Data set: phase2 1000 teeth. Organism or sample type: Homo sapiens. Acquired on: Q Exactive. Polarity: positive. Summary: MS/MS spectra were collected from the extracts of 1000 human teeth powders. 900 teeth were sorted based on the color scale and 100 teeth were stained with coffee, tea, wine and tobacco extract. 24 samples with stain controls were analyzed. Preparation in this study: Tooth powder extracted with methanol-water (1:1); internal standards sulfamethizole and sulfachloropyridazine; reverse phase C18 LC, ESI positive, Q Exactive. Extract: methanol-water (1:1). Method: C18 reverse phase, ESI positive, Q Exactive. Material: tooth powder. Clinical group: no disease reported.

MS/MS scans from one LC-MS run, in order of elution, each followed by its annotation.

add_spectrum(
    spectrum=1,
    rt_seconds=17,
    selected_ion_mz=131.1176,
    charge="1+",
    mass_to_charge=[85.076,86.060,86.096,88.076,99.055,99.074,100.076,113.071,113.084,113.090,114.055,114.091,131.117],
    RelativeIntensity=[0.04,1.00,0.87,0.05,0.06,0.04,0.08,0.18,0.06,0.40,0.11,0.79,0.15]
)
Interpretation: C6H15N2O+; most likely C6H14N2O as [M+H]+. No structure assigned.
Assigned peaks: 131.117: precursor | 114.091: C6H12NO+ (NH3 lost) | 100.076: C5H10NO+ (CH5N lost) | 88.076: C4H10NO+ (C2H5N lost) | 86.096: C5H12N+ (CH3NO lost) | 86.060: C4H8NO+ (C2H7N lost) | 85.076: C4H9N2+ (C2H6O lost)

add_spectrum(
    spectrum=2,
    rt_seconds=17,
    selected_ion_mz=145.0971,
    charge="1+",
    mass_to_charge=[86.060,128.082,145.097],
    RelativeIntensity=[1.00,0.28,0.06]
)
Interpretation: C6H13N2O2+; most likely C6H12N2O2 as [M+H]+. No structure assigned.
Assigned peaks: 145.097: precursor | 86.060: C4H8NO+ (C2H5NO lost)

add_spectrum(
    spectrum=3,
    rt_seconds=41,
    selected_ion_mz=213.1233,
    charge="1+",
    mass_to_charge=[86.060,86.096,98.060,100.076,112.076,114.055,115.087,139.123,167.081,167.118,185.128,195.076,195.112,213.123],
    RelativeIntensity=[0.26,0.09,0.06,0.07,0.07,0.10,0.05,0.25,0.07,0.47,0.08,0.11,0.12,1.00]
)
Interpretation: C10H17N2O3+; most likely C10H16N2O3 as [M+H]+. No structure assigned. Class: Carboxylic acids and derivatives.
Assigned peaks: 213.123: precursor | 195.112: C10H15N2O2+ (H2O lost) | 185.128: C9H17N2O2+ (CO lost) | 167.118: C9H15N2O+ (CH2O2 lost) | 167.081: C8H11N2O2+ (C2H6O lost) | 139.123: C8H15N2+ (C2H2O3 lost) | 115.087: C5H11N2O+ (C5H6O2 lost) | 114.055: C5H8NO2+ (C5H9NO lost) | 112.076: C6H10NO+ (C4H7NO2 lost) | 100.076: C5H10NO+ (C5H7NO2 lost) | 98.060: C5H8NO+ (C5H9NO2 lost) | 86.096: C5H12N+ (C5H5NO3 lost) | 86.060: C4H8NO+ (C6H9NO2 lost)
Possible structures for C10H16N2O3 [M+H]+ (probability): staphyloamide B, CC(C)C1NC(=O)C2(O)CCCN2C1=O (0.21) | CC(C)C1NC(=O)C2C(O)CCN2C1=O (0.04) | CC(C)C1N=C(O)C2CCC(O)N2C1=O (in silico) (0.04) | other (0.71)

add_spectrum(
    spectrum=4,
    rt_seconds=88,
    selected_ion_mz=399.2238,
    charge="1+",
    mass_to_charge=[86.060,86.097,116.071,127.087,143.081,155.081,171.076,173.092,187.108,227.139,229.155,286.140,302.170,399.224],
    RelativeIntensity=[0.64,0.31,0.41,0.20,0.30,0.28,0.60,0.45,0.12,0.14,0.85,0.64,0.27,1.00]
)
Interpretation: C18H31N4O6+; most likely C18H30N4O6 as [M+H]+. No structure assigned.
Assigned peaks: 399.224: precursor | 302.170: C13H24N3O5+ (C5H7NO lost) | 286.140: C12H20N3O5+ (C6H11NO lost) | 229.155: C11H21N2O3+ (C7H10N2O3 lost) | 227.139: C11H19N2O3+ (C7H12N2O3 lost) | 187.108: C8H15N2O3+ | 173.092: C7H13N2O3+ | 171.076: C7H11N2O3+ | 155.081: C7H11N2O2+ | 143.081: C6H11N2O2+ | 127.087: C6H11N2O+ | 116.071: C5H10NO2+ | 86.097: C5H12N+ | 86.060: C4H8NO+

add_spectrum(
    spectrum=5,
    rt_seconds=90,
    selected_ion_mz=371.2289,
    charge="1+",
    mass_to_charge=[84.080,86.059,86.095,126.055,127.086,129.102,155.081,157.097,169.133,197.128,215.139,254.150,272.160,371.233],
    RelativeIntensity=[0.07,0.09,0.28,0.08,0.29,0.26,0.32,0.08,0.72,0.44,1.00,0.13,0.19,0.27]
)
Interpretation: C17H31N4O5+; most likely C17H30N4O5 as [M+H]+. No structure assigned.
Assigned peaks: 272.160: C12H22N3O4+ (C5H9NO lost) | 254.150: C12H20N3O3+ (C5H11NO2 lost) | 215.139: C10H19N2O3+ (C7H12N2O2 lost) | 197.128: C10H17N2O2+ (C7H14N2O3 lost) | 169.133: C9H17N2O+ | 157.097: C7H13N2O2+ | 155.081: C7H11N2O2+ | 129.102: C6H13N2O+ | 127.086: C6H11N2O+ | 126.055: C6H8NO2+
